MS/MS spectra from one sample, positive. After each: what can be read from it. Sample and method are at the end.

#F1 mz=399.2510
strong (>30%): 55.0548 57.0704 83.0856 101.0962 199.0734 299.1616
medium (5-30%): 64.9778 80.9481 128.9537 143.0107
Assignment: The ion is C18H40O7P+. Class: Organic phosphoric acids and derivatives. Retention time: 5.6 min.

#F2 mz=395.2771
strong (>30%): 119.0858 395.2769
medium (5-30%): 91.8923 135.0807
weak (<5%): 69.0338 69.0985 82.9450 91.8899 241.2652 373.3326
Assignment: C21H40NaO5+; most likely C21H40O5 as [M+Na]+. No structure assigned. Another ion of the same compound would help confirm this. Retention time: 5.6 min.

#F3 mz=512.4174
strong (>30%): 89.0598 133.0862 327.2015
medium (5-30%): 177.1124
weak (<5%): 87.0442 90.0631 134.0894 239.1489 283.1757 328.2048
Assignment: C26H58NO8+; most likely C26H54O8 as [M+NH4]+. No structure assigned. Class: Organooxygen compounds. Retention time: 5.9 min.
Candidates for C26H54O8 [M+NH4]+, with the chance of each: Dodecylheptaglycol, CCCCCCCCCCCCOCCOCCOCCOCCOCCOCCOCCO (30%); CCCCCCCCCCC(C)OCCOCCOCCOCCOCCOCCOCCO (in silico) (5%); not listed (65%)

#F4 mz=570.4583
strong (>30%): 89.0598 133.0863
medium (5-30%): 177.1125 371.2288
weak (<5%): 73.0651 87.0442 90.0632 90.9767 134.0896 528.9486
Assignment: C29H64NO9+; most likely C29H60O9 as [M+NH4]+. No structure assigned. Class: Organooxygen compounds. Retention time: 6.2 min.
Candidates for C29H60O9 [M+NH4]+, with the chance of each: CCCCCCCCCCCC(C)OCCOCCOCCOCCOCCOCCOCCOCCO (26%); CCCCCCCCCCCCCOCCOCCOCCOCCOCCOCCOCCOCCO (14%); CCCCCCCCCCC(CC)OCCOCCOCCOCCOCCOCCOCCOCCO (in silico) (4%); CCCCCCC(CCCCCC)OCCOCCOCCOCCOCCOCCOCCOCCO (in silico) (3%); not listed (53%)

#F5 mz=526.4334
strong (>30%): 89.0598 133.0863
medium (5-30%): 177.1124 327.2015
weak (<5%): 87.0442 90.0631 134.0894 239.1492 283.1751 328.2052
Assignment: C27H60NO8+; most likely C27H56O8 as [M+NH4]+. No structure assigned. Class: Organooxygen compounds. Retention time: 6.2 min.
Candidates for C27H56O8 [M+NH4]+, with the chance of each: CCCCCCCCCCCCCOCCOCCOCCOCCOCCOCCOCCO (19%); CCCCCCCCCCCC(C)OCCOCCOCCOCCOCCOCCOCCO (in silico) (10%); not listed (71%)

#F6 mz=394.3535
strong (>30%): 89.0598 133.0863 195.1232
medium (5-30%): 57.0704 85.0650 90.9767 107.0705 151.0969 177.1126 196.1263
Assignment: C21H48NO5+; most likely C21H44O5 as [M+NH4]+. No structure assigned. Class: Organooxygen compounds. Retention time: 6.3 min.
Candidates for C21H44O5 [M+NH4]+, with the chance of each: 2-[2-[2-(2-tridecoxyethoxy)ethoxy]ethoxy]ethanol, CCCCCCCCCCCCCOCCOCCOCCOCCO (13%); 2-[2-[2-(2-tridecan-7-yloxyethoxy)ethoxy]ethoxy]ethanol, CCCCCCC(CCCCCC)OCCOCCOCCOCCO (6%); CCCCCCCCCCCC(C)OCCOCCOCCOCCO (in silico) (4%); not listed (77%)

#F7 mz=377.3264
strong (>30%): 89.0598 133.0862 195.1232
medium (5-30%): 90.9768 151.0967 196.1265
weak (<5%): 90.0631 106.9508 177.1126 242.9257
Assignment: C21H45O5+; most likely C21H44O5 as [M+H]+. No structure assigned. Class: Organooxygen compounds. Retention time: 6.3 min.
Candidates for C21H44O5 [M+H]+, with the chance of each: 2-[2-[2-(2-tridecoxyethoxy)ethoxy]ethoxy]ethanol, CCCCCCCCCCCCCOCCOCCOCCOCCO (46%); 2-[2-[2-[2-(11-methyldodecoxy)ethoxy]ethoxy]ethoxy]ethanol, CC(C)CCCCCCCCCCOCCOCCOCCOCCO (3%); not listed (51%)

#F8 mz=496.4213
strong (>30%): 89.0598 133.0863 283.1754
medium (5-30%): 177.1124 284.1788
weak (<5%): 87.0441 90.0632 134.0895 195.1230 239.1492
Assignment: C26H58NO7+; most likely C26H54O7 as [M+NH4]+. No structure assigned. Class: Organooxygen compounds. Retention time: 6.6 min.
Candidates for C26H54O7 [M+NH4]+, with the chance of each: 3,6,9,12,15,18-Hexaoxadotriacontan-1-ol, CCCCCCCCCCCCCCOCCOCCOCCOCCOCCOCCO (30%); CCCCCCCCCCCCC(C)OCCOCCOCCOCCOCCOCCO (in silico) (7%); not listed (63%)

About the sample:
Sample origin: Homo sapiens
Acquired on: Q Exactive
This injection: material: serum
Dataset: U19 T1000 Serum Untargeted Metabolomics
